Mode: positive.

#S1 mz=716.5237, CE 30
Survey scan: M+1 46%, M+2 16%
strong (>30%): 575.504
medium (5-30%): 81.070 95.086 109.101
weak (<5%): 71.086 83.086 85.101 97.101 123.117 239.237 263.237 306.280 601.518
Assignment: Lipid: PE 34:2 (C39H74NO8P, [M+H]+). Observed at 318 s.
Fragment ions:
71.086 C5H11+
81.070 C6H9+
83.086 C6H11+
95.086 C7H11+
109.101 C8H13+
575.504 C37H67O4+ (C2H8NO4P lost)

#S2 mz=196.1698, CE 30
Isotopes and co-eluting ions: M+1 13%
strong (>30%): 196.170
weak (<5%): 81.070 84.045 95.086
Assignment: The ion is C12H22NO+. Observed at 319 s.
Fragment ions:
81.070 C6H9+ (C6H13NO lost)
84.045 C4H6NO+ (C8H16 lost)
95.086 C7H11+ (C5H11NO lost)
196.170 C12H22NO+ (precursor)

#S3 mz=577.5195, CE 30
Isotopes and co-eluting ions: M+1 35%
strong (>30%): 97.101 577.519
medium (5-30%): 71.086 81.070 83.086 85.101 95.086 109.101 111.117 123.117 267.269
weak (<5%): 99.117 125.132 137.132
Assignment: The ion is C37H69O4+. Class: Glycerolipids. Observed at 316 s.
Fragment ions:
71.086 C5H11+
81.070 C6H9+
83.086 C6H11+
85.101 C6H13+
95.086 C7H11+
97.101 C7H13+
109.101 C8H13+
111.117 C8H15+
123.117 C9H15+
125.132 C9H17+
137.132 C10H17+
267.269 C18H35O+
577.519 C37H69O4+ (precursor)

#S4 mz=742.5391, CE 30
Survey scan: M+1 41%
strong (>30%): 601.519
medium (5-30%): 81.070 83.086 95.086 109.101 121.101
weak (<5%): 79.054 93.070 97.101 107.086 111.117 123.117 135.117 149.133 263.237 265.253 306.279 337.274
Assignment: phosphatidylethanolamine; PE 36:3; C41H76NO8P; [M+H]+. Observed at 312 s.
Fragment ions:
81.070 C6H9+
83.086 C6H11+
93.070 C7H9+
95.086 C7H11+
97.101 C7H13+
109.101 C8H13+
121.101 C9H13+
123.117 C9H15+
135.117 C10H15+
601.519 C39H69O4+ (C2H8NO4P lost)

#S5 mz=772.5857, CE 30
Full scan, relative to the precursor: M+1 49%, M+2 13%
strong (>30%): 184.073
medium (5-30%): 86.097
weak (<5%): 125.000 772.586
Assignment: Likely formula C43H82NO8P ([M+H]+, ion C43H83NO8P+). Observed at 315 s.
Fragment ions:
86.097 C5H12N+
125.000 C2H6O4P+
184.073 C5H15NO4P+
772.586 C43H83NO8P+ (precursor)

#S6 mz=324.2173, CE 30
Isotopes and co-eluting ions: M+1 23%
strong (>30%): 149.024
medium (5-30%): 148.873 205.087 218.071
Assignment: The ion is C18H30NO4+. Observed at 316 s.
Structure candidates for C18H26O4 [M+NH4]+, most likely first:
Dipentyl phthalate, CCCCCOC(=O)c1ccccc1C(=O)OCCCCC: 0.10
other: 0.90
Fragment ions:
149.024 C8H5O3+ (C10H25NO lost)

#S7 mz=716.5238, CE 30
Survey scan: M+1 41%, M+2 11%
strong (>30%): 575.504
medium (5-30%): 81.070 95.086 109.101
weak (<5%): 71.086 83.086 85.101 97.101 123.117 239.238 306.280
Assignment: Level 3: PE 34:2 | C39H74NO8P | [M+H]+. Observed at 313 s.
Fragment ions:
71.086 C5H11+
81.070 C6H9+
95.086 C7H11+
109.101 C8H13+
575.504 C37H67O4+ (C2H8NO4P lost)

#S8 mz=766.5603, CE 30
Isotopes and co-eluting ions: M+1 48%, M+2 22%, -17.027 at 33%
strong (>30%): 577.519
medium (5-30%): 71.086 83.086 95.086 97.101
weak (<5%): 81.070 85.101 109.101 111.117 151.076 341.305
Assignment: PG 34:1, C40H77O10P, [M+NH4]+; phosphatidylglycerol (or its isomer BMP) by its class-specific fragments. Observed at 316 s.
Fragment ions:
71.086 C5H11+
81.070 C6H9+
83.086 C6H11+
95.086 C7H11+
97.101 C7H13+
577.519 C37H69O4+ (C3H12NO6P lost)

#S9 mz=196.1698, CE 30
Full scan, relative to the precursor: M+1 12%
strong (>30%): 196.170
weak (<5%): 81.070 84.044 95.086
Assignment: The ion is C12H22NO+. Observed at 316 s.
Fragment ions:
81.070 C6H9+ (C6H13NO lost)
84.044 C4H6NO+ (C8H16 lost)
95.086 C7H11+ (C5H11NO lost)
196.170 C12H22NO+ (precursor)

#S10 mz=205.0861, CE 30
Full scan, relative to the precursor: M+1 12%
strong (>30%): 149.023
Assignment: The ion is C12H13O3+. Observed at 312 s.
Fragment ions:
149.023 C8H5O3+ (C4H8 lost)

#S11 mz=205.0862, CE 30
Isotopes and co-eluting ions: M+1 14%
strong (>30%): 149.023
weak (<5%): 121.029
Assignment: The ion is C12H13O3+. May be an in-source fragment. Observed at 317 s.
Fragment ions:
149.023 C8H5O3+ (C4H8 lost)

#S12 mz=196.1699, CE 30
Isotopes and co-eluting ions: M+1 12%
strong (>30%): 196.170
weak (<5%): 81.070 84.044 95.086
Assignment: The ion is C12H22NO+. Observed at 314 s.
Fragment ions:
81.070 C6H9+ (C6H13NO lost)
84.044 C4H6NO+ (C8H16 lost)
95.086 C7H11+ (C5H11NO lost)
196.170 C12H22NO+ (precursor)

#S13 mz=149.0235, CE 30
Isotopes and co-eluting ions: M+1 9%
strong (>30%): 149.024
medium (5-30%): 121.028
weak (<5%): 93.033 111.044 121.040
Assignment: The ion is C8H5O3+. Observed at 318 s.
Fragment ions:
93.033 C6H5O+ (C2O2 lost)
121.028 C7H5O2+ (CO lost)
149.024 C8H5O3+ (precursor)

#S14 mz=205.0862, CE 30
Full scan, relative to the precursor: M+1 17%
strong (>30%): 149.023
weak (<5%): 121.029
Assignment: The ion is C12H13O3+. May be an in-source fragment. Observed at 314 s.
Fragment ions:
149.023 C8H5O3+ (C4H8 lost)

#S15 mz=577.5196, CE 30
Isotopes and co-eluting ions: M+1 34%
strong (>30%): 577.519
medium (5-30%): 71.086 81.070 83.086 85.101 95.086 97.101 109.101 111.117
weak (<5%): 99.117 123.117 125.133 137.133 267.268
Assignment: The ion is C37H69O4+. Observed at 313 s.
Fragment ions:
71.086 C5H11+
81.070 C6H9+
83.086 C6H11+
85.101 C6H13+
95.086 C7H11+
97.101 C7H13+
109.101 C8H13+
111.117 C8H15+
123.117 C9H15+
125.133 C9H17+
137.133 C10H17+
267.268 C18H35O+
577.519 C37H69O4+ (precursor)

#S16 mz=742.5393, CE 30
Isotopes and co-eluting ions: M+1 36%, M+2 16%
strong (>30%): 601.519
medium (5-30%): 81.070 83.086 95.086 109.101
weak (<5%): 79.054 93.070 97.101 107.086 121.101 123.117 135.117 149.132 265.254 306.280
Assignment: PE 36:3, C41H76NO8P, [M+H]+; phosphatidylethanolamine by its class-specific fragments. Observed at 314 s.
Fragment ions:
81.070 C6H9+
83.086 C6H11+
93.070 C7H9+
95.086 C7H11+
97.101 C7H13+
109.101 C8H13+
121.101 C9H13+
601.519 C39H69O4+ (C2H8NO4P lost)

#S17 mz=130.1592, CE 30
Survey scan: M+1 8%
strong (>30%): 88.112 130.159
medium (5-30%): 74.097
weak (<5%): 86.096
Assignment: The ion is C8H20N+. Class: Organonitrogen compounds. Observed at 315 s.
Fragment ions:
74.097 C4H12N+ (C4H8 lost)
88.112 C5H14N+ (C3H6 lost)
130.159 C8H20N+ (precursor)

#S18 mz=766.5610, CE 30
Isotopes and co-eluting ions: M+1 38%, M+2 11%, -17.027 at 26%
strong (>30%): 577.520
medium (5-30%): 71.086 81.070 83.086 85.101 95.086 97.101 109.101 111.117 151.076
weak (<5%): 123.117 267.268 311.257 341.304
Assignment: Lipid: PG 34:1 (C40H77O10P, [M+NH4]+). Observed at 313 s.
Fragment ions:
71.086 C5H11+
81.070 C6H9+
83.086 C6H11+
85.101 C6H13+
95.086 C7H11+
97.101 C7H13+
109.101 C8H13+
111.117 C8H15+
151.076 C9H11O2+
577.520 C37H69O4+ (C3H12NO6P lost)

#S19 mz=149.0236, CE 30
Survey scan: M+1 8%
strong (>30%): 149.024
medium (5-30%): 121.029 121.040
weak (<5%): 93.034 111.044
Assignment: The ion is C8H5O3+. Observed at 315 s.
Fragment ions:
93.034 C6H5O+ (C2O2 lost)
121.029 C7H5O2+ (CO lost)
149.024 C8H5O3+ (precursor)

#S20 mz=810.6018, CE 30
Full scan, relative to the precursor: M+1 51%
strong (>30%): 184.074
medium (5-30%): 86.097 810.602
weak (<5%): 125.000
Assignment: Likely formula C46H84NO8P ([M+H]+, ion C46H85NO8P+). Class: Glycerophospholipids. Observed at 314 s.
Fragment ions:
86.097 C5H12N+
125.000 C2H6O4P+
184.074 C5H15NO4P+
810.602 C46H85NO8P+ (precursor)

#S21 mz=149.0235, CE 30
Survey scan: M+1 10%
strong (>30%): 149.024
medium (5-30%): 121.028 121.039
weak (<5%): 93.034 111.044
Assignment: The ion is C8H5O3+. Observed at 312 s.
Fragment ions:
93.034 C6H5O+ (C2O2 lost)
121.028 C7H5O2+ (CO lost)
149.024 C8H5O3+ (precursor)

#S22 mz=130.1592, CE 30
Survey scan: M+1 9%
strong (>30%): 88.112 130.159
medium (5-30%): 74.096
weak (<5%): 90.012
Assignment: The ion is C8H20N+. Observed at 312 s.
Fragment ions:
74.096 C4H12N+ (C4H8 lost)
88.112 C5H14N+ (C3H6 lost)
130.159 C8H20N+ (precursor)

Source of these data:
Species: Arabidopsis thaliana
MS platform: Thermo Q Exactive HF hybrid Orbitrap
Method: lipidomics, CSH C18, positive mode
Material: plant tissue
Data set: Arabidopsis Nit1 knockout metabolomics
Repository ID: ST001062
